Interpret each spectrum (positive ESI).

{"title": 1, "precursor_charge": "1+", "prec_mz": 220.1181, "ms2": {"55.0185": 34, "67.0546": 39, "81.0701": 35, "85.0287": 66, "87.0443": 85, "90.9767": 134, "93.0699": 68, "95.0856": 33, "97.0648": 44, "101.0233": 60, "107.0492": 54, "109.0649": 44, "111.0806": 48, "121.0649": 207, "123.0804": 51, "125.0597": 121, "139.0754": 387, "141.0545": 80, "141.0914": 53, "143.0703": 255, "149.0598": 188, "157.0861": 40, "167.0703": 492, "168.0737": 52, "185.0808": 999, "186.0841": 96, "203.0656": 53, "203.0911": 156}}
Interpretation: The ion is C9H18NO5+. (p = 1.00). tR 0.8 min.
Assigned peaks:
- m/z 203.0911 C9H15O5+ loss of NH3
- m/z 185.0808 C9H13O4+ loss of H2O + NH3
- m/z 167.0703 C9H11O3+ loss of 2 H2O + NH3
- m/z 149.0598 C9H9O2+ loss of H9NO3
- m/z 143.0703 C7H11O3+ loss of C2H7NO2
- m/z 141.0914 C8H13O2+ loss of CH5NO3
- m/z 141.0545 C7H9O3+ loss of C2H9NO2
- m/z 139.0754 C8H11O2+ loss of CH7NO3
- m/z 125.0597 C7H9O2+ loss of C2H9NO3
- m/z 121.0649 C8H9O+ loss of CH9NO4
- m/z 111.0806 C7H11O+
- m/z 109.0649 C7H9O+
- m/z 107.0492 C7H7O+
- m/z 101.0233 C4H5O3+
- m/z 97.0648 C6H9O+
- m/z 93.0699 C7H9+
- m/z 87.0443 C4H7O2+
- m/z 85.0287 C4H5O2+

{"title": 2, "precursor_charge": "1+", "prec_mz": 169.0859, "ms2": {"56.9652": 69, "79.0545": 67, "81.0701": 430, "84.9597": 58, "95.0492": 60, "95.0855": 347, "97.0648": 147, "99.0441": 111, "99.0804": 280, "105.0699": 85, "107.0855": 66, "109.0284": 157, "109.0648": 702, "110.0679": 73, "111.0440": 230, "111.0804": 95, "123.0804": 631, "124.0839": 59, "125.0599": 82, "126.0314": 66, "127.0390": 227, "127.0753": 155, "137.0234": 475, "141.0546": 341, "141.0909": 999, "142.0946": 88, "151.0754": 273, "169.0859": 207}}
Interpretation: The ion is C9H13O3+. (p = 1.00). tR 0.9 min.
Assigned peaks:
- m/z 169.0859 C9H13O3+ (precursor)
- m/z 151.0754 C9H11O2+ loss of H2O
- m/z 141.0909 C8H13O2+ loss of CO
- m/z 141.0546 C7H9O3+ loss of C2H4
- m/z 127.0753 C7H11O2+ loss of C2H2O
- m/z 127.0390 C6H7O3+ loss of C3H6
- m/z 125.0599 C7H9O2+ loss of C2H4O
- m/z 111.0804 C7H11O+ loss of C2H2O2
- m/z 111.0440 C6H7O2+ loss of C3H6O
- m/z 109.0648 C7H9O+ loss of C2H4O2
- m/z 109.0284 C6H5O2+ loss of C3H8O
- m/z 107.0855 C8H11+ loss of CH2O3
- m/z 105.0699 C8H9+ loss of CH2O2 + H2O
- m/z 99.0804 C6H11O+ loss of C3H2O2
- m/z 99.0441 C5H7O2+ loss of C4H6O
- m/z 97.0648 C6H9O+ loss of C3H4O2
- m/z 95.0855 C7H11+ loss of C2H2O3
- m/z 95.0492 C6H7O+ loss of C3H6O2
- m/z 81.0701 C6H9+ loss of C3H4O3
- m/z 79.0545 C6H7+ loss of C3H6O3

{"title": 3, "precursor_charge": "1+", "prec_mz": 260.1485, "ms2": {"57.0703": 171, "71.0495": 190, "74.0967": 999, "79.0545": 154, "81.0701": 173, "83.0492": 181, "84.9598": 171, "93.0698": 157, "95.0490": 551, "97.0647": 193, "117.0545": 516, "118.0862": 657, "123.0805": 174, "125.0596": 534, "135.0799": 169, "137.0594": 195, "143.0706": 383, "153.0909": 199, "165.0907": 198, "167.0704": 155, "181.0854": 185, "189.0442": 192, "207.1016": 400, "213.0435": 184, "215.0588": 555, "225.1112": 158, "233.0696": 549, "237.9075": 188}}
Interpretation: The ion is C12H22NO5+. (p = 0.92). tR 0.9 min.
Assigned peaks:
- m/z 225.1112 C12H17O4+ loss of H2O + NH3
- m/z 207.1016 C12H15O3+ loss of 2 H2O + NH3
- m/z 181.0854 C10H13O3+ loss of C2H9NO2
- m/z 167.0704 C9H11O3+ loss of C3H11NO2
- m/z 165.0907 C10H13O2+ loss of C2H9NO3
- m/z 153.0909 C9H13O2+
- m/z 143.0706 C7H11O3+
- m/z 137.0594 C8H9O2+
- m/z 135.0799 C9H11O+
- m/z 125.0596 C7H9O2+
- m/z 117.0545 C5H9O3+
- m/z 97.0647 C6H9O+
- m/z 95.0490 C6H7O+
- m/z 93.0698 C7H9+
- m/z 83.0492 C5H7O+
- m/z 81.0701 C6H9+
- m/z 79.0545 C6H7+
- m/z 71.0495 C4H7O+
- m/z 57.0703 C4H9+

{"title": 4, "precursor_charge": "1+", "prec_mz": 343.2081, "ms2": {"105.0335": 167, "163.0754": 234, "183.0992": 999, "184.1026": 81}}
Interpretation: The ion is C16H32NaO6+. (p = 0.97). tR 1.0 min.
Assigned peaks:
- m/z 183.0992 C8H16NaO3+
- m/z 163.0754 C10H11O2+
- m/z 105.0335 C7H5O+

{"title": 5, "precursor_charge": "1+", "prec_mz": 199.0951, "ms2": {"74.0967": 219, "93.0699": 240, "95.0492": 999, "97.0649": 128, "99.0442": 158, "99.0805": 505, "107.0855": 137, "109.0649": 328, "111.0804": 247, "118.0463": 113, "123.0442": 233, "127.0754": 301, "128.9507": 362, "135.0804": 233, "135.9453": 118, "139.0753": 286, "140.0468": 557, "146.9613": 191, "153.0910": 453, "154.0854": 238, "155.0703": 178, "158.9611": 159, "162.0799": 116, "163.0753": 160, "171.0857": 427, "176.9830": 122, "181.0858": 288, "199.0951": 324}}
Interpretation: Likely formula C10H14O4 ([M+H]+, ion C10H15O4+). (p = 0.94). tR 1.1 min.
Assigned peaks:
- m/z 199.0951 C10H15O4+ (precursor)
- m/z 181.0858 C10H13O3+ loss of H2O
- m/z 163.0753 C10H11O2+ loss of 2 H2O
- m/z 155.0703 C8H11O3+ loss of C2H4O
- m/z 153.0910 C9H13O2+ loss of CH2O2
- m/z 140.0468 C7H8O3+•
- m/z 139.0753 C8H11O2+ loss of C2H4O2
- m/z 135.0804 C9H11O+ loss of CH2O2 + H2O
- m/z 127.0754 C7H11O2+ loss of C3H4O2
- m/z 123.0442 C7H7O2+ loss of C3H8O2
- m/z 111.0804 C7H11O+ loss of C3H4O3
- m/z 109.0649 C7H9O+ loss of C3H6O3
- m/z 107.0855 C8H11+ loss of C2H4O4
- m/z 99.0805 C6H11O+
- m/z 99.0442 C5H7O2+
- m/z 97.0649 C6H9O+
- m/z 95.0492 C6H7O+
- m/z 93.0699 C7H9+

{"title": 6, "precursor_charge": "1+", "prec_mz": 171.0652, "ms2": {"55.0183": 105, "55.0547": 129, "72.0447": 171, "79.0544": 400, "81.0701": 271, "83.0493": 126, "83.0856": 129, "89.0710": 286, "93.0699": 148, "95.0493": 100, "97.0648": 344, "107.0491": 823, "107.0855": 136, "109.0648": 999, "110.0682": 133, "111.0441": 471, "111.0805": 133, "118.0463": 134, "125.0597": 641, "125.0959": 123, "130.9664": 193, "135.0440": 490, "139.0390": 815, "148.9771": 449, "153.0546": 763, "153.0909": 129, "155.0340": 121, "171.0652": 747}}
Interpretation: The ion is C8H11O4+. (p = 1.00). tR 1.1 min.
Assigned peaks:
- m/z 171.0652 C8H11O4+ (precursor)
- m/z 155.0340 C7H7O4+ loss of CH4
- m/z 153.0546 C8H9O3+ loss of H2O
- m/z 139.0390 C7H7O3+ loss of CH4O
- m/z 135.0440 C8H7O2+ loss of 2 H2O
- m/z 125.0597 C7H9O2+ loss of CH2O2
- m/z 111.0441 C6H7O2+ loss of C2H4O2
- m/z 109.0648 C7H9O+ loss of CH2O3
- m/z 107.0491 C7H7O+ loss of CH2O2 + H2O
- m/z 97.0648 C6H9O+ loss of C2H2O3
- m/z 95.0493 C6H7O+ loss of C2H4O3
- m/z 93.0699 C7H9+ loss of CH2O4
- m/z 83.0856 C6H11+ loss of C2O4
- m/z 83.0493 C5H7O+ loss of C3H4O3
- m/z 81.0701 C6H9+ loss of C2H2O4
- m/z 79.0544 C6H7+ loss of C2H4O4
- m/z 55.0547 C4H7+
- m/z 55.0183 C3H3O+

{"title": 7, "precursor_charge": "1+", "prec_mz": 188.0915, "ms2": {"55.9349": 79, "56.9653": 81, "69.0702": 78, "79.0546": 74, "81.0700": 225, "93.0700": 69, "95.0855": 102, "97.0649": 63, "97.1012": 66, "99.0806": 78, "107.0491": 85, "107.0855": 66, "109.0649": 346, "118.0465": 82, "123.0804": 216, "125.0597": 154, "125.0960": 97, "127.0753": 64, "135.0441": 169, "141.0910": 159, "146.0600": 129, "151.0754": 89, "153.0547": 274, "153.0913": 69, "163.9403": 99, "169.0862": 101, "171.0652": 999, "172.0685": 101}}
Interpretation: Likely formula C8H10O4 ([M+NH4]+, ion C8H14NO4+). (p = 0.95). tR 1.1 min.
Assigned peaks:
- m/z 171.0652 C8H11O4+ loss of NH3
- m/z 153.0547 C8H9O3+ loss of H2O + NH3
- m/z 135.0441 C8H7O2+ loss of 2 H2O + NH3
- m/z 127.0753 C7H11O2+ loss of CH3NO2
- m/z 125.0597 C7H9O2+ loss of CH5NO2
- m/z 109.0649 C7H9O+ loss of CH5NO3
- m/z 107.0491 C7H7O+ loss of CH7NO3
- m/z 99.0806 C6H11O+ loss of C2H3NO3
- m/z 97.1012 C7H13+ loss of CHNO4
- m/z 97.0649 C6H9O+ loss of C2H5NO3
- m/z 95.0855 C7H11+ loss of CH3NO4
- m/z 93.0700 C7H9+ loss of CH5NO4
- m/z 81.0700 C6H9+
- m/z 79.0546 C6H7+
- m/z 69.0702 C5H9+

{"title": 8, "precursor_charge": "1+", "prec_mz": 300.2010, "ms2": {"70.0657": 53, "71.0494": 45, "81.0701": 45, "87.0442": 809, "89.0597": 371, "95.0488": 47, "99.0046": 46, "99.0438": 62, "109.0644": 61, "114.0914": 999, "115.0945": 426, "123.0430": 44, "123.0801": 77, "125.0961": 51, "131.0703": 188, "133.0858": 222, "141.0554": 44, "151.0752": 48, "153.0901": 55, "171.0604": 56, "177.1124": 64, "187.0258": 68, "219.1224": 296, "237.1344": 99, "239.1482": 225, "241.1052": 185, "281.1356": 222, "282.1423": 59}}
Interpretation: The ion is C12H30NO7+. Class: Organooxygen compounds. (p = 1.00). tR 1.1 min.
Assigned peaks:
- m/z 239.1482 C10H23O6+ loss of C2H7NO
- m/z 237.1344 C10H21O6+ loss of C2H9NO
- m/z 219.1224 C10H19O5+ loss of C2H11NO2
- m/z 153.0901 C9H13O2+
- m/z 151.0752 C9H11O2+
- m/z 141.0554 C7H9O3+
- m/z 133.0858 C6H13O3+
- m/z 131.0703 C6H11O3+
- m/z 109.0644 C7H9O+
- m/z 99.0438 C5H7O2+
- m/z 95.0488 C6H7O+
- m/z 89.0597 C4H9O2+
- m/z 87.0442 C4H7O2+
- m/z 81.0701 C6H9+
- m/z 71.0494 C4H7O+

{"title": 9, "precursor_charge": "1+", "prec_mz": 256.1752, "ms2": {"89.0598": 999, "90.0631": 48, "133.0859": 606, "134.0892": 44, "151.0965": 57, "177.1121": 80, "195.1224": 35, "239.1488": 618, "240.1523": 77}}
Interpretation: pentaethylene glycol, OCCOCCOCCOCCOCCO; C10H22O6, [M+NH4]+. No standard was run. Class: Organooxygen compounds. (p = 0.91). tR 1.1 min.
Assigned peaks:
- m/z 239.1488 C10H23O6+ loss of NH3
- m/z 177.1121 C8H17O4+ from *CCOCCOCCOCCO
- m/z 151.0965 C6H15O4+ from *OCCOCCOCCO
- m/z 133.0859 C6H13O3+ from *CCOCCOCCO
- m/z 89.0598 C4H9O2+ from *CCOCCO
Candidates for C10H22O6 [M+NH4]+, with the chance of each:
- pentaethylene glycol, OCCOCCOCCOCCOCCO 0.91
- other 0.09

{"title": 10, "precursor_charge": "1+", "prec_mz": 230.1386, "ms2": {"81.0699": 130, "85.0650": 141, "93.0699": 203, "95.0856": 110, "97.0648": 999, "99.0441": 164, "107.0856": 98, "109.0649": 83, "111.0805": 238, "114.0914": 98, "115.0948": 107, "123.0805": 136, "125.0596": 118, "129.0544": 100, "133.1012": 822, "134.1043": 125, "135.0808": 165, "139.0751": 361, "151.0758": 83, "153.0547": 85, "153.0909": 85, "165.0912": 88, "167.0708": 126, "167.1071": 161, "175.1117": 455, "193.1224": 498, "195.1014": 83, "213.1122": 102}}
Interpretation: Likely formula C11H16O4 ([M+NH4]+, ion C11H20NO4+). (p = 0.98). tR 1.1 min.
Assigned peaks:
- m/z 213.1122 C11H17O4+ loss of NH3
- m/z 195.1014 C11H15O3+ loss of H2O + NH3
- m/z 167.1071 C10H15O2+ loss of CH5NO2
- m/z 167.0708 C9H11O3+ loss of C2H9NO
- m/z 165.0912 C10H13O2+ loss of CH7NO2
- m/z 153.0909 C9H13O2+ loss of C2H7NO2
- m/z 153.0547 C8H9O3+ loss of C3H11NO
- m/z 151.0758 C9H11O2+ loss of C2H9NO2
- m/z 139.0751 C8H11O2+ loss of C3H9NO2
- m/z 135.0808 C9H11O+ loss of C2H9NO3
- m/z 133.1012 C10H13+ loss of CH7NO4
- m/z 129.0544 C6H9O3+
- m/z 125.0596 C7H9O2+
- m/z 111.0805 C7H11O+
- m/z 109.0649 C7H9O+
- m/z 107.0856 C8H11+
- m/z 99.0441 C5H7O2+
- m/z 97.0648 C6H9O+
- m/z 95.0856 C7H11+
- m/z 93.0699 C7H9+
- m/z 85.0650 C5H9O+
- m/z 81.0699 C6H9+

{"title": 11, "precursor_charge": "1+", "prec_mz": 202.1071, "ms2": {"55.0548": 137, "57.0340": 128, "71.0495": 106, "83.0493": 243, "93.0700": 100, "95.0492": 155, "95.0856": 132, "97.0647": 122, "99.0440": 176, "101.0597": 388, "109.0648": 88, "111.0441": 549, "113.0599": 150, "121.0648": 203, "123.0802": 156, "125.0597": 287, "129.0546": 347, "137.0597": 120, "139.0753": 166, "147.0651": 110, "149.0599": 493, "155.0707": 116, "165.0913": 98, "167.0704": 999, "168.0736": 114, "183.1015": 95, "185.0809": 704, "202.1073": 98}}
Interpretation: The ion is C9H16NO4+. (p = 0.99). tR 1.1 min.
Assigned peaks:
- m/z 202.1073 C9H16NO4+ (precursor)
- m/z 185.0809 C9H13O4+ loss of NH3
- m/z 167.0704 C9H11O3+ loss of H2O + NH3
- m/z 155.0707 C8H11O3+ loss of CH5NO
- m/z 149.0599 C9H9O2+ loss of 2 H2O + NH3
- m/z 147.0651 C6H11O4+ loss of C3H5N
- m/z 139.0753 C8H11O2+ loss of CH5NO2
- m/z 137.0597 C8H9O2+ loss of CH7NO2
- m/z 129.0546 C6H9O3+ loss of C3H7NO
- m/z 125.0597 C7H9O2+ loss of C2H7NO2
- m/z 121.0648 C8H9O+ loss of CH7NO3
- m/z 113.0599 C6H9O2+ loss of C3H7NO2
- m/z 111.0441 C6H7O2+ loss of C3H9NO2
- m/z 109.0648 C7H9O+ loss of C2H7NO3
- m/z 101.0597 C5H9O2+
- m/z 99.0440 C5H7O2+
- m/z 97.0647 C6H9O+
- m/z 95.0856 C7H11+
- m/z 95.0492 C6H7O+
- m/z 93.0700 C7H9+
- m/z 83.0493 C5H7O+
- m/z 71.0495 C4H7O+
- m/z 57.0340 C3H5O+
- m/z 55.0548 C4H7+

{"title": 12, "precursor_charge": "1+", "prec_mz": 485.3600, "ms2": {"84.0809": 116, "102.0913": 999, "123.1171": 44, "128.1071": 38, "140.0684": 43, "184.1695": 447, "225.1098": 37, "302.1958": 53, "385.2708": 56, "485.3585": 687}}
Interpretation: Likely formula C26H48N2O6 ([M+H]+, ion C26H49N2O6+). (p = 0.96). tR 1.2 min.
Assigned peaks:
- m/z 485.3585 C26H49N2O6+ (precursor)
- m/z 385.2708 C20H37N2O5+
- m/z 302.1958 C15H28NO5+
- m/z 184.1695 C11H22NO+
- m/z 123.1171 C9H15+
- m/z 102.0913 C5H12NO+
- m/z 84.0809 C5H10N+
Candidates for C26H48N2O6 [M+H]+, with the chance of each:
- CC1(C)CC(OC(=O)CCC(=O)OC2CC(C)(C)N(CCO)C(C)(C)C2)CC(C)(C)N1CCO 0.49
- CCON1C(C)(C)CC(OC(=O)CCC(=O)OC2CC(C)(C)N(OCC)C(C)(C)C2)CC1(C)C 0.05
- other 0.46

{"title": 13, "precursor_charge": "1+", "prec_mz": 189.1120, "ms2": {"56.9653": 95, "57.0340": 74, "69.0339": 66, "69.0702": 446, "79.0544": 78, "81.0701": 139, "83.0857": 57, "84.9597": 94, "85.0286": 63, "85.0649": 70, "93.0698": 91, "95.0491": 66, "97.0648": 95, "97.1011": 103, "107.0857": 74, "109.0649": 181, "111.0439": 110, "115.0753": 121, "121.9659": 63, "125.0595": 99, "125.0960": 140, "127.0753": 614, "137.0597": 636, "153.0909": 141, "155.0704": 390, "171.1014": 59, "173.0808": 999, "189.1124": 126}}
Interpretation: The ion is C9H17O4+. (p = 1.00). tR 1.2 min.
Assigned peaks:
- m/z 189.1124 C9H17O4+ (precursor)
- m/z 173.0808 C8H13O4+ loss of CH4
- m/z 171.1014 C9H15O3+ loss of H2O
- m/z 155.0704 C8H11O3+ loss of CH6O
- m/z 153.0909 C9H13O2+ loss of 2 H2O
- m/z 137.0597 C8H9O2+ loss of CH8O2
- m/z 127.0753 C7H11O2+ loss of C2H6O2
- m/z 125.0595 C7H9O2+ loss of C2H8O2
- m/z 115.0753 C6H11O2+ loss of C3H6O2
- m/z 111.0439 C6H7O2+ loss of C3H10O2
- m/z 109.0649 C7H9O+ loss of C2H8O3
- m/z 107.0857 C8H11+ loss of CH6O4
- m/z 97.1011 C7H13+ loss of C2H4O4
- m/z 97.0648 C6H9O+ loss of C3H8O3
- m/z 95.0491 C6H7O+ loss of C3H10O3
- m/z 93.0698 C7H9+ loss of C2H8O4
- m/z 85.0649 C5H9O+
- m/z 85.0286 C4H5O2+
- m/z 83.0857 C6H11+
- m/z 81.0701 C6H9+
- m/z 79.0544 C6H7+
- m/z 69.0702 C5H9+
- m/z 69.0339 C4H5O+
- m/z 57.0340 C3H5O+

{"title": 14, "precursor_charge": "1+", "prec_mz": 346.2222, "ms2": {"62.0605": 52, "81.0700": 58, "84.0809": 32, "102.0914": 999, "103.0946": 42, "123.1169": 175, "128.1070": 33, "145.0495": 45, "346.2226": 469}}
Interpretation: Likely formula C17H31NO6 ([M+H]+, ion C17H32NO6+). (p = 0.99). tR 1.2 min.
Assigned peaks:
- m/z 346.2226 C17H32NO6+ (precursor)
- m/z 145.0495 C6H9O4+
- m/z 123.1169 C9H15+
- m/z 102.0914 C5H12NO+
- m/z 81.0700 C6H9+
- m/z 62.0605 C2H8NO+
Candidates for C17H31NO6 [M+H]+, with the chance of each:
- CC1(C)CC(OC(=O)CCC(=O)OCCO)CC(C)(C)N1CCO (in silico) 0.16
- CC1(C)CC(OCCOC(=O)CCC(=O)O)CC(C)(C)N1CCO (in silico) 0.05
- other 0.79

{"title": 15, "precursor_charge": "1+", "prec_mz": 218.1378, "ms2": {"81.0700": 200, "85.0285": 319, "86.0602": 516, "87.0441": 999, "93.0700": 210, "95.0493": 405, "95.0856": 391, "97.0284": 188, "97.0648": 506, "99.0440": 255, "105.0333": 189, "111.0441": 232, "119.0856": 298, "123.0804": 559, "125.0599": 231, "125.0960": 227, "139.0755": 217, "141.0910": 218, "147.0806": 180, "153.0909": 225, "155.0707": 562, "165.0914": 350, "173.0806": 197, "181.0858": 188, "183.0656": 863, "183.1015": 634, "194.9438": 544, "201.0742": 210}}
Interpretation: The ion is C10H20NO4+. (p = 1.00). tR 1.2 min.
Assigned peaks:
- m/z 183.1015 C10H15O3+ loss of H2O + NH3
- m/z 173.0806 C8H13O4+ loss of C2H7N
- m/z 165.0914 C10H13O2+ loss of 2 H2O + NH3
- m/z 155.0707 C8H11O3+ loss of C2H9NO
- m/z 153.0909 C9H13O2+ loss of CH7NO2
- m/z 147.0806 C10H11O+ loss of H9NO3
- m/z 141.0910 C8H13O2+ loss of C2H7NO2
- m/z 139.0755 C8H11O2+ loss of C2H9NO2
- m/z 125.0599 C7H9O2+ loss of C3H11NO2
- m/z 119.0856 C9H11+ loss of CH9NO4
- m/z 111.0441 C6H7O2+
- m/z 105.0333 C7H5O+
- m/z 99.0440 C5H7O2+
- m/z 97.0648 C6H9O+
- m/z 97.0284 C5H5O2+
- m/z 95.0856 C7H11+
- m/z 95.0493 C6H7O+
- m/z 93.0700 C7H9+
- m/z 87.0441 C4H7O2+
- m/z 85.0285 C4H5O2+
- m/z 81.0700 C6H9+

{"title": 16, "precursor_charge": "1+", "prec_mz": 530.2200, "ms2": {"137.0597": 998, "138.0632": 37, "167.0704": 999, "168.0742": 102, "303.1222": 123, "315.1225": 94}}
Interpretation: Likely formula C24H32O12 ([M+NH4]+, ion C24H36NO12+). (p = 0.99). tR 1.2 min.
Assigned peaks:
- m/z 303.1222 C17H19O5+
- m/z 167.0704 C9H11O3+
- m/z 137.0597 C8H9O2+

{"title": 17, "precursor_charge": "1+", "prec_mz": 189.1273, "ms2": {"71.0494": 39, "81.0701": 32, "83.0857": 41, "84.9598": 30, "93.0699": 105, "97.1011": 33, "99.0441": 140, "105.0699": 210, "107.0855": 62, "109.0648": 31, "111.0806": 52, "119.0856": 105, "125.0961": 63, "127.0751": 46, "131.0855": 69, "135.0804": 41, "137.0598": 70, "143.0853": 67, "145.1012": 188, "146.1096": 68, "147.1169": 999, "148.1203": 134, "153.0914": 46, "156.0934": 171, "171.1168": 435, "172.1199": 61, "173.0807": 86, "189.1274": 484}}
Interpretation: The ion is C13H17O+. (p = 0.93). tR 1.3 min.
Assigned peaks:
- m/z 189.1274 C13H17O+ (precursor)
- m/z 171.1168 C13H15+ loss of H2O
- m/z 156.0934 C12H12+•
- m/z 147.1169 C11H15+ loss of C2H2O
- m/z 145.1012 C11H13+ loss of C2H4O
- m/z 143.0853 C11H11+ loss of C2H6O
- m/z 135.0804 C9H11O+ loss of C4H6
- m/z 131.0855 C10H11+ loss of C3H6O
- m/z 119.0856 C9H11+ loss of C4H6O
- m/z 111.0806 C7H11O+ loss of C6H6
- m/z 107.0855 C8H11+ loss of C5H6O
- m/z 105.0699 C8H9+ loss of C5H8O
- m/z 93.0699 C7H9+ loss of C6H8O
- m/z 83.0857 C6H11+

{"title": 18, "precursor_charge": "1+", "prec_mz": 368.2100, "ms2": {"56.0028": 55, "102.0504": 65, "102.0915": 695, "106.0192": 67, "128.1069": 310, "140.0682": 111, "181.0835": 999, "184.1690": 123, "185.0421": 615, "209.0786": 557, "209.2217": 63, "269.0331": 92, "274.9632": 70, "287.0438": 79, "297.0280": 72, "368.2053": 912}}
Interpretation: Unassigned. tR 1.3 min.

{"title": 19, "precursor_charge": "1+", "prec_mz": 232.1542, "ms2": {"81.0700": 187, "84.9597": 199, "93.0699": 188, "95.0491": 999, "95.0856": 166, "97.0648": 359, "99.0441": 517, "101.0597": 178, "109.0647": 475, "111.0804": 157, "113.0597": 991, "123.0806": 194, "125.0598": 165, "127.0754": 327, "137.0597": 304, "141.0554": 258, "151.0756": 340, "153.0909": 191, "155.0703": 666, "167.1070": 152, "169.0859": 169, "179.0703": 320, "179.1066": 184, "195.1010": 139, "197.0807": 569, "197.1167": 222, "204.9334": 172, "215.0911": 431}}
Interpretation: Likely formula C11H18O4 ([M+NH4]+, ion C11H22NO4+). (p = 0.95). tR 1.3 min.
Assigned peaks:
- m/z 197.1167 C11H17O3+ loss of H2O + NH3
- m/z 179.1066 C11H15O2+ loss of 2 H2O + NH3
- m/z 169.0859 C9H13O3+ loss of C2H9NO
- m/z 167.1070 C10H15O2+ loss of CH7NO2
- m/z 155.0703 C8H11O3+ loss of C3H11NO
- m/z 153.0909 C9H13O2+ loss of C2H9NO2
- m/z 151.0756 C9H11O2+ loss of C2H11NO2
- m/z 137.0597 C8H9O2+ loss of C3H13NO2
- m/z 127.0754 C7H11O2+
- m/z 125.0598 C7H9O2+
- m/z 113.0597 C6H9O2+
- m/z 111.0804 C7H11O+
- m/z 109.0647 C7H9O+
- m/z 101.0597 C5H9O2+
- m/z 99.0441 C5H7O2+
- m/z 97.0648 C6H9O+
- m/z 95.0856 C7H11+
- m/z 95.0491 C6H7O+
- m/z 93.0699 C7H9+
- m/z 81.0700 C6H9+

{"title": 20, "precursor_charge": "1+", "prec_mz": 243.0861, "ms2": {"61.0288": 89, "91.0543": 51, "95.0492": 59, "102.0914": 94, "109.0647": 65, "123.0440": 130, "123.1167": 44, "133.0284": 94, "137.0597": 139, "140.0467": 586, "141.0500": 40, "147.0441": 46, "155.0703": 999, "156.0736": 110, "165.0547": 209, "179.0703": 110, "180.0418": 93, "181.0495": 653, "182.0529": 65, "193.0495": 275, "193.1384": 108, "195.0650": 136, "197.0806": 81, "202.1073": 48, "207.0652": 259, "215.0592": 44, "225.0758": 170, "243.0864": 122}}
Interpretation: Likely formula C11H14O6 ([M+H]+, ion C11H15O6+). Class: Organooxygen compounds. (p = 0.99). tR 1.3 min.
Assigned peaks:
- m/z 243.0864 C11H15O6+ (precursor)
- m/z 225.0758 C11H13O5+ loss of H2O
- m/z 207.0652 C11H11O4+ loss of 2 H2O
- m/z 197.0806 C10H13O4+ loss of CH2O2
- m/z 195.0650 C10H11O4+ loss of CH4O2
- m/z 193.0495 C10H9O4+ loss of CH6O2
- m/z 181.0495 C9H9O4+ loss of C2H6O2
- m/z 179.0703 C10H11O3+ loss of CH2O2 + H2O
- m/z 165.0547 C9H9O3+ loss of C2H6O3
- m/z 155.0703 C8H11O3+ loss of C3H4O3
- m/z 147.0441 C9H7O2+ loss of C2H8O4
- m/z 140.0467 C7H8O3+•
- m/z 137.0597 C8H9O2+
- m/z 133.0284 C8H5O2+
- m/z 123.0440 C7H7O2+
- m/z 109.0647 C7H9O+
- m/z 95.0492 C6H7O+
- m/z 91.0543 C7H7+
- m/z 61.0288 C2H5O2+
Candidates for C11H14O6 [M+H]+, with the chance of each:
- 2,3-dihydroxy-1-(4-hydroxy-3,5-dimethoxyphenyl)propan-1-one, COc1cc(C(=O)C(O)CO)cc(OC)c1O 0.48
- methyl 2-hydroxy-2-(4-hydroxy-3,5-dimethoxyphenyl)acetate, COC(=O)C(O)c1cc(OC)c(O)c(OC)c1 0.04
- other 0.48

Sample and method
Organism: Homo sapiens
Instrument: Q Exactive
Run details: material: arm skin swab; method: C18 reverse phase, positive ESI, Q Exactive; extract: ethanol-water (9:1); time: day 3
Keywords: SEED, untargeted metabolomics, fecal
